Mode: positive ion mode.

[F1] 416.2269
above 30% of base peak: m/z 159.0667 [C7H11O4+]	216.1235 [C10H18NO4+]
5-30%: m/z 102.0954	115.0414 [C8H5N+•]	123.1186	145.0509 [C6H9O4+]	202.1079 [C9H16NO4+]	217.1260	242.1369	416.2286 [C20H34NO8+ precursor]
below 5%: m/z 99.0455 [C5H7O2+]	160.0697	176.0937 [C7H14NO4+]	203.1112
-> C20H34NO8+; most likely C20H33NO8 as [M+H]+. No structure assigned. Retention time: 2.8 min.
Possible structures for C20H33NO8 [M+H]+ (probability): 17% COC(=O)CCC(=O)OCCN1C(C)(C)CC(OC(=O)CCC(=O)O)CC1(C)C (in silico) | 83% none of these

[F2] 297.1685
above 30% of base peak: m/z 131.0871 [C10H11+ (loss of C6H14O5)]	145.1035	173.1344 [C13H17+ (loss of C3H8O5)]	197.1348 [C15H17+ (loss of CH8O5)]	215.1434 [C15H19O+ (loss of CH6O4)]	233.1538 [C15H21O2+ (loss of CH2O2 + H2O)]
5-30%: m/z 105.0725	119.0869 [C9H11+ (loss of C7H14O5)]	135.1203	143.0893	147.1198	171.1190	187.1075	187.1500 [C14H19+ (loss of C2H6O5)]
-> C16H25O5+; most likely C16H24O5 as [M+H]+. No structure assigned. Retention time: 3.4 min.

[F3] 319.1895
above 30% of base peak: m/z 229.1232 [C15H17O2+ (loss of C4H10O2)]
5-30%: m/z 131.0876	145.1034	159.1167 [C12H15+ (loss of C7H12O4)]	171.0805 [C12H11O+ (loss of C7H16O3)]	175.1141	211.1125	211.1466	215.1049	225.1280 [C16H17O+ (loss of C3H10O3)]	226.1319	230.1243	283.1680	319.1895 [C19H27O4+ precursor]
-> Ion formula C19H27O4+; adduct and structure open. Retention time: 3.5 min.

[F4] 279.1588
above 30% of base peak: m/z 145.1026 [C11H13+ (loss of C5H10O4)]	159.1173 [C12H15+ (loss of C4H8O4)]	173.1330 [C13H17+ (loss of C3H6O4)]	177.0923 [C11H13O2+ (loss of C5H10O2)]	187.1475	233.1520
5-30%: m/z 119.0870 [C9H11+ (loss of C7H12O4)]	131.0859 [C10H11+ (loss of C6H12O4)]	133.1018 [C10H13+ (loss of C6H10O4)]	143.0853 [C11H11+ (loss of C5H12O4)]	147.1186 [C11H15+ (loss of C5H8O4)]	157.1042	171.1160	215.1420
-> C16H23O4+; most likely C16H22O4 as [M+H]+. No structure assigned. Retention time: 3.5 min.

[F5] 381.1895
above 30% of base peak: m/z 173.0972 [C12H13O+]	173.1337 [C13H17+]	215.1436 [C15H19O+ (loss of C5H10O6)]	219.1015 [C13H15O3+ (loss of C7H14O4)]	229.1581	253.1594 [C18H21O+ (loss of C2H8O6)]	257.1537 [C17H21O2+ (loss of C3H8O5)]	271.1703 [C18H23O2+ (loss of C2H6O5)]	277.1439 [C16H21O4+ (loss of C4H8O3)]	281.1507	299.1642 [C19H23O3+ (loss of CH6O4)]	317.1724	345.1683	363.1801 [C20H27O6+ (loss of H2O)]
-> C20H29O7+; most likely C20H28O7 as [M+H]+. No structure assigned. Retention time: 3.8 min.

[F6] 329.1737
above 30% of base peak: m/z 201.0918 [C13H13O2+ (loss of C7H12O2)]	227.1060
5-30%: m/z 145.1027 [C11H13+ (loss of C9H12O4)]	159.0818 [C11H11O+ (loss of C9H14O3)]	161.0622	173.0970 [C12H13O+ (loss of C8H12O3)]	185.0968 [C13H13O+ (loss of C7H12O3)]	187.1115 [C13H15O+ (loss of C7H10O3)]	199.1119 [C14H15O+ (loss of C6H10O3)]	202.0941	211.1118 [C15H15O+ (loss of C5H10O3)]	213.0915 [C14H13O2+ (loss of C6H12O2)]	265.1585 [C19H21O+ (loss of CH2O2 + H2O)]	283.1694 [C19H23O2+ (loss of CH2O2)]
-> Ion formula C20H25O4+; adduct and structure open. Likely class: Prenol lipids. Retention time: 4.0 min.

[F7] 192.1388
above 30% of base peak: m/z 119.0508 [C8H7O+ (loss of C4H11N)]
5-30%: m/z 109.0671	118.0657 [C8H8N+ (loss of C4H10O)]	120.0545	135.0445	192.1399 [C12H18NO+ precursor]
below 5%: m/z 100.0787	105.0740	107.0525	121.0535	131.0889	136.0968	143.0867	169.0382
-> Ion formula C12H18NO+; adduct and structure open. Likely class: Benzene and substituted derivatives. Retention time: 4.4 min.

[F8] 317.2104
above 30% of base peak: m/z 145.1017 [C11H13+ (loss of C9H16O3)]	147.1186 [C11H15+ (loss of C9H14O3)]	159.1178 [C12H15+ (loss of C8H14O3)]	171.1183 [C13H15+ (loss of C7H14O3)]	173.1343 [C13H17+ (loss of C7H12O3)]	175.1491 [C13H19+ (loss of C7H10O3)]	183.1179 [C14H15+ (loss of C6H14O3)]	197.1331 [C15H17+ (loss of C5H12O3)]	211.1484 [C16H19+ (loss of C4H10O3)]	213.1653 [C16H21+ (loss of C4H8O3)]	253.1956 [C19H25+ (loss of CH2O2 + H2O)]	271.2044	272.2074	299.2005 [C20H27O2+ (loss of H2O)]
-> Ion formula C20H29O3+; adduct and structure open. Retention time: 4.5 min.

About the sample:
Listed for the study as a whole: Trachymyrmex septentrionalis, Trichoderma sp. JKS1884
MS platform: maXis
This injection: material: fungus garden; time: day 4; extract: dichloromethane:methanol 2:1; treatment: untreated (dry)
Data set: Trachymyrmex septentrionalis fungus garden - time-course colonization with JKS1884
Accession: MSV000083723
